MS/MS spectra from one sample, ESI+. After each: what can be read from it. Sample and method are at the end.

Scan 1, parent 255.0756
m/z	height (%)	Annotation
130.0653	1
137.0234	7	C7H5O3+
144.0448	4
159.0631	1
176.0713	2
177.0742	2
179.0852	1
180.0686	2
181.0763	17	C12H9N2+ loss of C2H2O3
182.0789	2
191.0614	2
193.0764	4
197.0715	2
197.0964	4
209.0717	33	C13H9N2O+ loss of CH2O2
210.0751	5
211.0861	2
221.0709	3
225.0667	2
229.0544	2
230.0609	1
237.0663	100	C14H9N2O2+ loss of H2O
238.0699	15
239.0807	3
253.0123	1
255.0769	25	C14H11N2O3+ precursor
-> C14H11N2O3+; most likely C14H10N2O3 as [M+H]+. No structure assigned. Confidence 0.94. Elutes at 12.5 min.
Candidates for C14H10N2O3 [M+H]+, with the chance of each: 6-(hydroxymethyl)phenazine-1-carboxylic acid, O=C(O)c1cccc2nc3c(CO)cccc3nc12: 0.11 | none of these: 0.89

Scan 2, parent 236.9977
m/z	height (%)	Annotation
99.9878	1
120.0443	2
130.0656	1
132.0444	1
152.0250	1
164.0257	1	C9H7ClN+ loss of C2ClN
174.0107	1	C10H5ClN+ loss of CH2ClN
178.0065	1
180.0207	2
182.0844	1
193.0756	1
194.0375	1
197.0713	2
201.0217	6	C11H6ClN2+ loss of HCl
202.0293	13	C11H7ClN2+•
203.0188	1
203.0336	2
204.0264	4
205.0149	1
209.0723	1
213.9227	1
219.0326	1
221.0711	1
236.9987	100	C11H7Cl2N2+ precursor
-> C11H7Cl2N2+; most likely C11H6Cl2N2 as [M+H]+. No structure assigned. Confidence 0.97. Elutes at 12.7 min.

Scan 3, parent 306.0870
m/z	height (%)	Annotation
120.0445	2
130.0293	3
164.1063	3
185.0604	2
205.0762	4
217.0770	2
229.0860	2
231.0668	1
231.0782	2
232.0873	4	C15H10N3+ loss of C2H2O3
233.0714	20	C15H9N2O+ loss of C2H3NO2
234.0746	3
235.0855	2
244.0862	4	C16H10N3+ loss of CH2O3
245.0803	8
259.0736	1
260.0825	85	C16H10N3O+ loss of CH2O2
261.0668	15	C16H9N2O2+ loss of CH3NO
261.0856	14
262.0693	2
262.0903	2
271.0952	1
273.0672	1
288.0771	100	C17H10N3O2+ loss of H2O
289.0807	18
290.0882	2
291.0468	3
306.0892	4	C17H12N3O3+ precursor
-> C17H12N3O3+; most likely C17H11N3O3 as [M+H]+. No structure assigned. Confidence 0.91. Elutes at 12.8 min.

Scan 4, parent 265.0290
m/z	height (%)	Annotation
172.0760	1
188.0267	1	C11H7ClN+ loss of C2H4ClN
193.0762	1
202.0296	2
211.1237	1
215.0377	3	C12H8ClN2+ loss of CH3Cl
217.0351	1
226.1473	1
229.0533	10	C13H10ClN2+ loss of HCl
230.0606	8	C13H11ClN2+•
231.0504	2
232.0577	2
236.9989	1	C11H7Cl2N2+ loss of C2H4
238.9952	1
250.0066	16	C12H8Cl2N2+•
251.0098	2
252.0036	9
253.0069	1
265.0299	100	C13H11Cl2N2+ precursor
-> C13H11Cl2N2+; most likely C13H10Cl2N2 as [M+H]+. No structure assigned. Confidence 0.91. Elutes at 12.8 min.

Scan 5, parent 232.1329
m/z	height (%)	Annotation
93.0573	8
95.0858	13	C7H11+
120.0446	17	C7H6NO+
129.0702	10	C10H9+
130.0656	8	C9H8N+
144.0812	67	C10H10N+ loss of C4H8O2
145.0878	12
156.0820	13	C11H10N+ loss of C3H8O2
157.0880	11	C11H11N+•
158.0962	17	C11H12N+ loss of C3H6O2
159.1046	100	C11H13N+•
160.1094	18
174.0915	12	C11H12NO+ loss of C3H6O
176.0715	8	C10H10NO2+ loss of C4H8
183.0681	12
184.0759	97	C12H10NO+ loss of C2H8O
185.0789	27
188.1073	60	C12H14NO+ loss of C2H4O
188.1436	23	C13H18N+ loss of CO2
198.0931	13
205.0757	8
212.0711	28
214.0868	42
214.1244	19	C14H16NO+ loss of H2O
215.0386	8
216.0443	10
216.1012	11	C13H14NO2+ loss of CH4
232.1344	50	C14H18NO2+ precursor
-> Formula only (level 4): ion C14H18NO2+; adduct uncertain. Elutes at 12.9 min.

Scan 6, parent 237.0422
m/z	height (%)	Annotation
87.0441	24	C4H7O2+
120.0447	27	C7H6NO+
136.0396	14	C7H6NO2+
141.0459	8
142.0529	33	C9H6N2+•
150.0117	7	C8H5ClN+ loss of C3H5NO2
169.0402	20
177.0220	32	C9H6ClN2+ loss of C2H4O2
178.0270	8
178.0500	8
179.0193	10
180.0662	6
183.0555	9	C11H7N2O+ loss of H3ClO
186.0425	6
187.0508	18	C10H7N2O2+ loss of CH3Cl
194.0247	16	C9H7ClN2O+•
195.0553	13
196.0219	7
205.0167	100	C10H6ClN2O+ loss of CH4O
206.0202	7
207.0138	26
209.0483	14	C10H10ClN2O+ loss of CO
211.0501	62
212.0536	6
222.0189	12	C10H7ClN2O2+•
222.0687	7
223.0501	7
237.0430	52	C11H10ClN2O2+ precursor
-> Ion formula C11H10ClN2O2+; adduct and structure open. Confidence 0.98. Elutes at 13.0 min.

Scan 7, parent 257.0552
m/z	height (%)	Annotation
180.0688	1
183.0556	2
195.0558	4	C12H7N2O+ loss of CH2O3
209.0712	3
211.0507	18	C12H7N2O2+ loss of CH2O2
212.0537	3
216.0457	2
237.0664	7
238.0697	2
239.0455	100	C13H7N2O3+ loss of H2O
240.0489	16
241.0513	2
255.0767	2
257.0562	31	C13H9N2O4+ precursor
-> C13H9N2O4+; most likely C13H8N2O4 as [M+H]+. No structure assigned. Class: Diazanaphthalenes. Confidence 0.98. Elutes at 13.1 min.
Candidates for C13H8N2O4 [M+H]+, with the chance of each: Phenacein, O=C(O)c1cc(O)cc2nc3c(O)cccc3nc12: 0.08 | O=C(O)c1cccc2nc3c(O)ccc(O)c3nc12 (in silico): 0.07 | 2,9-dihydroxyphenazine-1-carboxylic acid, O=C(O)c1c(O)ccc2nc3cccc(O)c3nc12: 0.05 | O=C(O)c1cccc2nc3c(O)c(O)ccc3nc12 (in silico): 0.04 | none of these: 0.76

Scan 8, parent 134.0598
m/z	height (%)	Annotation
62.9811	2
65.0387	29	C5H5+ loss of C3H3NO
77.0384	12	C6H5+ loss of C2H3NO
78.0456	3
78.9972	1
79.0543	18	C6H7+ loss of C2HNO
80.9925	3
86.0969	2
88.0139	1
89.0388	4
91.0545	24	C7H7+ loss of HNCO
92.0496	79	C6H6N+ loss of C2H2O
93.0608	1
94.0643	2
95.0489	6	C6H7O+ loss of C2HN
99.0037	4
105.0337	3
105.0446	21
106.0655	12	C7H8N+ loss of CO
107.0505	2
108.9886	2
110.0603	2
116.0495	15	C8H6N+ loss of H2O
118.0647	9
119.0601	2
120.0447	100	C7H6NO+ loss of CH2
122.0196	2
134.0611	8	C8H8NO+ precursor
-> Ion formula C8H8NO+; adduct and structure open. Confidence 1.00. Elutes at 13.2 min.

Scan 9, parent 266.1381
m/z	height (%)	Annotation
93.0701	1
111.0806	27	C7H11O+
112.0840	2
120.0446	4
130.0655	1
131.0732	1
132.0446	5	C8H6NO+
144.0811	9	C10H10N+
146.0603	2
146.0967	13	C10H12N+
147.1002	1
148.0396	4	C8H6NO2+
148.0760	2
154.0654	2
162.0916	1
172.0760	100	C11H10NO+ loss of C3H10O3
173.0795	13
186.1281	1
188.1074	25	C12H14NO+ loss of C2H6O3
189.1108	4
190.0866	96	C11H12NO2+ loss of C3H8O2
191.0900	13
206.1180	1
208.0972	20	C11H14NO3+ loss of C3H6O
209.1006	3
212.1073	4
230.1181	5	C14H16NO2+ loss of 2 H2O
-> Ion formula C14H20NO4+; adduct and structure open. Class: Benzene and substituted derivatives. Confidence 1.00. Elutes at 13.5 min.

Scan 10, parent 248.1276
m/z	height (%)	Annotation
83.0856	2
93.0700	5	C7H9+
111.0807	83	C7H11O+
112.0841	7
120.0446	10	C7H6NO+
132.0446	6	C8H6NO+
144.0812	16	C10H10N+
145.0849	2
146.0603	8	C9H8NO+
146.0968	4	C10H12N+
147.0641	1
148.0397	23	C8H6NO2+
148.0760	3
149.0430	2
160.1124	1
172.0761	36	C11H10NO+ loss of C3H8O2
173.0818	7
186.1289	2
188.1075	72	C12H14NO+ loss of C2H4O2
189.1109	10
190.0867	100	C11H12NO2+ loss of C3H6O
191.0901	14
197.0840	2
206.1176	2
212.1075	7	C14H14NO+ loss of 2 H2O
213.1107	1
230.1181	5	C14H16NO2+ loss of H2O
232.1338	2
-> C14H18NO3+; most likely C14H17NO3 as [M+H]+. No structure assigned. Confidence 0.89. Elutes at 13.5 min.

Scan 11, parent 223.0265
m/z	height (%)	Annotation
117.0575	31	C8H7N+•
120.0451	7	C7H6NO+
125.0154	6	C7H6Cl+ loss of C3H2N2O2
142.0529	11	C9H6N2+•
144.0446	63	C9H6NO+ loss of CH2ClNO
145.0501	7
150.0111	21	C8H5ClN+ loss of C2H3NO2
152.0266	52	C8H7ClN+ loss of C2HNO2
154.0237	16
169.0401	98
170.0239	13	C7H7ClN2O+•
170.0446	16
177.0217	17	C9H6ClN2+ loss of CH2O2
180.0214	49	C9H7ClNO+ loss of HNCO
182.0186	18
187.0061	9
187.0506	37	C10H7N2O2+ loss of HCl
188.0347	32
188.0584	29	C10H8N2O2+•
195.0325	42	C9H8ClN2O+ loss of CO
196.0168	7	C9H7ClNO2+ loss of HCN
197.0294	13
205.0167	85	C10H6ClN2O+ loss of H2O
206.0010	23	C10H5ClNO2+ loss of NH3
206.0204	10
207.0139	27
207.9979	7
223.0274	100	C10H8ClN2O2+ precursor
-> C10H8ClN2O2+; most likely C10H7ClN2O2 as [M+H]+. No structure assigned. Confidence 0.99. Elutes at 13.6 min.

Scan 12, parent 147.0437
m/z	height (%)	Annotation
62.9818	4
65.0388	8	C5H5+ loss of C4H2O2
77.0387	4	C6H5+ loss of C3H2O2
80.9927	5
82.0138	2
91.0544	100	C7H7+ loss of C2O2
92.0576	8
99.0038	3
100.0247	2
101.0390	2
103.0544	47	C8H7+ loss of CO2
104.0095	4
104.0497	5
104.0578	9
105.0446	4
115.0542	3
118.0658	6
119.0498	10	C8H7O+ loss of CO
120.0435	3
122.0195	7
124.0152	9
129.0337	33	C9H5O+ loss of H2O
129.0452	19
130.0298	3
130.0401	4
132.0442	3
145.0770	2
147.0443	35	C9H7O2+ precursor
-> Ion formula C9H7O2+; adduct and structure open. Confidence 1.00. Elutes at 13.6 min.

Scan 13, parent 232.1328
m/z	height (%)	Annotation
97.0286	38	C5H5O2+
103.0543	28	C8H7+
120.0445	23	C7H6NO+
131.0733	14	C9H9N+•
132.0448	58	C8H6NO+
132.0815	18	C9H10N+
144.0815	58	C10H10N+ loss of C4H8O2
145.0877	18
146.0966	37	C10H12N+ loss of C4H6O2
147.0446	88	C9H7O2+ loss of C5H11N
150.0553	59	C8H8NO2+ loss of C6H10
157.0889	31	C11H11N+•
158.0963	16	C11H12N+ loss of C3H6O2
159.1038	61	C11H13N+•
172.0759	19	C11H10NO+ loss of C3H8O
178.0059	18
186.0920	59	C12H12NO+ loss of C2H6O
186.1276	39	C13H16N+ loss of CH2O2
188.0711	87	C11H10NO2+ loss of C3H8
188.1075	20	C12H14NO+ loss of C2H4O
188.1440	94	C13H18N+ loss of CO2
189.1477	13
198.0915	72	C13H12NO+ loss of CH6O
199.0980	15
214.1232	38	C14H16NO+ loss of H2O
216.1024	100	C13H14NO2+ loss of CH4
217.1077	15
232.1336	38	C14H18NO2+ precursor
-> Ion formula C14H18NO2+; adduct and structure open. Confidence 1.00. Elutes at 13.6 min.

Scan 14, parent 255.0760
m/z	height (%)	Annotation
178.0056	3
179.0603	11	C12H7N2+ loss of C2H4O3
179.0870	1
180.0019	1
180.0685	65	C12H8N2+•
181.0743	13
182.0808	2
193.0776	1
208.0636	100	C13H8N2O+•
209.0700	34	C13H9N2O+ loss of CH2O2
210.0736	4
211.0509	2
212.0588	1
225.0656	1
226.0740	2
237.0664	26	C14H9N2O2+ loss of H2O
238.0683	4
239.0459	13	C13H7N2O3+ loss of CH4
240.0502	1
255.0773	2	C14H11N2O3+ precursor
-> C14H11N2O3+; most likely C14H10N2O3 as [M+H]+. No structure assigned. Class: Diazanaphthalenes. Confidence 0.97. Elutes at 13.7 min.
Candidates for C14H10N2O3 [M+H]+, with the chance of each: 6-methoxyphenazine-1-carboxylic acid, COc1cccc2nc3c(C(=O)O)cccc3nc12: 0.18 | none of these: 0.82

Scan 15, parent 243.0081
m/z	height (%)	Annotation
105.0699	3
143.0858	3
152.0264	8	C8H7ClN+ loss of C2H2ClNO
162.0112	5	C9H5ClN+ loss of CH4ClNO
172.0631	4
179.0374	15	C9H8ClN2+ loss of CHClO
180.0213	11	C9H7ClNO+ loss of CH2ClN
181.0345	4
182.0187	3
190.0059	47	C7H8Cl2N2+•
191.0107	7
192.0029	14
195.0556	24
196.0596	4
196.0758	3
197.9880	5	C9H6Cl2N+ loss of CH3NO
199.0507	5
199.9841	5
205.0169	10
207.0324	100	C10H8ClN2O+ loss of HCl
208.0358	12
209.0295	25
223.0505	40
224.0545	9
225.9827	4	C10H6Cl2NO+ loss of NH3
227.9792	3
241.0613	11
243.0098	9	C10H9Cl2N2O+ precursor
-> C10H9Cl2N2O+; most likely C10H8Cl2N2O as [M+H]+. No structure assigned. Confidence 0.96. Elutes at 13.8 min.

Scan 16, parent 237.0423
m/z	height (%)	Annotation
120.0446	3
142.0526	9
177.0212	6	C9H6ClN2+ loss of C2H4O2
178.0057	43	C9H5ClNO+ loss of C2H5NO
178.0772	3
179.0103	6
179.0859	3
180.0028	15
180.0683	2
187.0512	4	C10H7N2O2+ loss of CH3Cl
192.0211	2
193.1021	4
194.0243	3
195.0556	12
196.0220	1
197.9890	1
198.0918	2
199.0507	1
199.0942	2
200.1067	2
205.0168	100	C10H6ClN2O+ loss of CH4O
206.0200	11
207.0138	27
208.0176	3
212.0588	2
212.9972	2
221.0714	3
223.0507	22
-> Ion formula C11H10ClN2O2+; adduct and structure open. Confidence 0.93. Elutes at 13.8 min.

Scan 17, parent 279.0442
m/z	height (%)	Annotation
181.0760	1
188.0264	1	C11H7ClN+ loss of C3H6ClN
215.0372	4	C12H8ClN2+ loss of C2H5Cl
216.0451	6	C12H9ClN2+•
217.0348	1
217.0472	1
218.0422	1
229.0530	2	C13H10ClN2+ loss of CH3Cl
231.0500	1
236.9982	1
238.9955	1
243.0688	1
250.0061	33	C12H8Cl2N2+•
251.0099	5
252.0032	17
253.0073	2
254.0005	1
279.0452	100	C14H13Cl2N2+ precursor
-> C14H13Cl2N2+; most likely C14H12Cl2N2 as [M+H]+. No structure assigned. Confidence 0.96. Elutes at 13.9 min.

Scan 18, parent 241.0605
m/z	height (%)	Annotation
129.0706	2
171.1174	3
181.1019	4
183.0806	3
193.1008	1
195.0558	12	C12H7N2O+ loss of CH2O2
195.1171	2
196.0607	1
197.0714	64	C12H9N2O+ loss of CO2
198.0744	9
199.1117	6
200.1158	1
205.0160	2
223.0505	100	C13H7N2O2+ loss of H2O
224.0541	14
225.0566	1
241.0612	72	C13H9N2O3+ precursor
-> C13H9N2O3+; most likely C13H8N2O3 as [M+H]+. No structure assigned. Confidence 0.94. Elutes at 14.0 min.
Candidates for C13H8N2O3 [M+H]+, with the chance of each: 2-oxo-1H-phenazine-1-carboxylic acid, O=C(O)C1C(=O)C=Cc2nc3ccccc3nc21: 0.19 | 6-Hydroxy-1-phenazinecarboxylic acid, O=C(O)c1cccc2nc3c(=O)cccc-3[nH]c12: 0.06 | none of these: 0.75

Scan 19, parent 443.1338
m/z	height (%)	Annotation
120.0447	10	C7H6NO+
133.0760	12	C8H9N2+
146.0242	13
148.0397	23	C8H6NO2+
181.1019	5	C14H13+
217.0757	5	C15H9N2+
219.0924	7	C15H11N2+
235.0877	10	C15H11N2O+
245.0715	12	C16H9N2O+
260.0820	31	C16H10N3O+
261.0663	6	C16H9N2O2+
261.0851	5
262.0984	8	C16H12N3O+
263.0822	35	C16H11N2O2+
264.0859	7
265.0609	36	C15H9N2O3+
266.0646	6
278.0930	44	C16H12N3O2+
279.0961	10
288.0772	100	C17H10N3O2+
289.0795	23
293.0562	10	C16H9N2O4+
306.0878	24	C17H12N3O3+
307.0912	6
364.1089	10	C23H14N3O2+ loss of CH5NO3
389.1052	5	C24H13N4O2+ loss of 3 H2O
407.1141	8	C24H15N4O3+ loss of 2 H2O
408.0992	6	C24H14N3O4+ loss of H2O + NH3
-> C24H19N4O5+; most likely C24H18N4O5 as [M+H]+. No structure assigned. Confidence 0.98. Elutes at 14.2 min.

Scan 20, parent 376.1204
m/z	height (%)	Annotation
130.0653	63	C9H8N+
131.0687	5
203.0375	3
229.0530	10	C13H10ClN2+
230.0569	1
231.0506	3
241.0538	5	C14H10ClN2+
245.0480	70	C13H10ClN2O+
246.0545	29	C13H11ClN2O+•
247.0455	20
247.0635	28	C13H12ClN2O+
248.0518	8
248.0655	4
249.0604	7
289.0751	2
322.1342	6	C22H16N3+ loss of H3ClO
323.1390	2
342.0804	1
343.0881	5
345.0842	2
356.0163	2
356.1018	1
358.1111	100	C22H17ClN3+ loss of H2O
359.1147	25
360.1088	32
361.1121	6
374.0280	2
376.1217	15	C22H19ClN3O+ precursor
-> C22H19ClN3O+; most likely C22H18ClN3O as [M+H]+. No structure assigned. Confidence 0.99. Elutes at 14.2 min.

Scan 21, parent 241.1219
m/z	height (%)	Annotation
129.0702	57	C10H9+
141.0707	29	C11H9+
143.0855	25	C11H11+ loss of C5H6O2
155.0858	23	C12H11+ loss of C4H6O2
162.0548	24
165.0695	14	C13H9+ loss of C3H8O2
166.0774	16	C13H10+•
167.0859	21	C13H11+ loss of C3H6O2
169.1008	13	C13H13+ loss of C3H4O2
171.1170	45	C13H15+ loss of C3H2O2
178.0790	11	C14H10+•
179.0860	27	C14H11+ loss of C2H6O2
180.0930	14	C14H12+•
181.1015	100	C14H13+ loss of C2H4O2
182.1050	13
183.0813	68	C13H11O+ loss of C3H6O
184.0857	12
190.0783	12	C15H10+•
195.1173	49	C15H15+ loss of CH2O2
196.1207	11
197.0714	19
197.0964	16	C14H13O+ loss of C2H4O
198.0790	14
199.1123	88	C14H15O+ loss of C2H2O
200.1151	17
205.1012	22	C16H13+ loss of 2 H2O
223.0506	29
223.1131	14	C16H15O+ loss of H2O
-> Ion formula C16H17O2+; adduct and structure open. Confidence 0.99. Elutes at 14.2 min.

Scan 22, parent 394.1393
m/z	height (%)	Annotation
120.0448	22	C7H6NO+
130.0652	53	C9H8N+
131.0693	6
146.0603	30	C9H8NO+
159.0920	9	C10H11N2+
161.0713	13	C9H9N2O+
162.0555	29	C9H8NO2+
170.0605	9	C11H8NO+
183.0921	9	C12H11N2+
185.1075	6	C12H13N2+
188.0711	96	C11H10NO2+
189.0727	16
201.0663	28	C11H9N2O2+
211.0873	11	C13H11N2O+
213.0660	6	C12H9N2O2+
219.0767	100	C11H11N2O3+
220.0800	13
229.0978	21	C13H13N2O2+
241.0538	19
259.0640	31	C17H9NO2+•
260.1199	7
275.1191	8	C18H15N2O+
285.1026	6	C19H13N2O+
302.1298	12	C19H16N3O+ loss of C2H4O4
306.1245	34	C18H16N3O2+ loss of C3H4O3
312.1140	14	C20H14N3O+ loss of CH6O4
348.1349	10	C20H18N3O3+ loss of CH2O2
380.0363	6
-> C21H20N3O5+; most likely C21H19N3O5 as [M+H]+. No structure assigned. Confidence 0.98. Elutes at 14.3 min.

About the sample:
Species: Pseudomonas aurantiaca
Acquired on: maXis
Preparation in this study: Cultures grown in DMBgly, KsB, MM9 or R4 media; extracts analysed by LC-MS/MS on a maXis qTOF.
Study design: Paired omics dataset of Pseudomonas, Streptomyces and Nocardia strains grown in different media, with medium controls and blanks. Metabolites were profiled by LC-MS for molecular networking.
Sample metadata: strain: PB-St2
Study: Dataset Creation from GNPS Molcular Networking - Pseudomonas, streptomycetes, and Nocardia spp.
